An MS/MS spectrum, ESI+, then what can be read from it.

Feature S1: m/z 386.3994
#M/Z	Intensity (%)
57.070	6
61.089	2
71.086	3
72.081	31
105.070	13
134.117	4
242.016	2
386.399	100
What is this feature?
C24H52NO2+ fits the precursor and fragments; [M+H]+ of C24H51NO2. Structure not assigned. It comes off at 432 s.
Peaks:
  57.070: C4H9+
  71.086: C5H11+
  72.081: C4H10N+
  134.117: C6H16NO2+
  386.399: precursor

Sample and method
Species: Mus musculus
Mass spectrometer: Q Exactive
Study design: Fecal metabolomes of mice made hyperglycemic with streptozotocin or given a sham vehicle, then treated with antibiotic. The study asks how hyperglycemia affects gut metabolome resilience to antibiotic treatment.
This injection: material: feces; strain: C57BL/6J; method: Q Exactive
Data set: Hyperglycemic Gut Antibiotic Resilience
Accession: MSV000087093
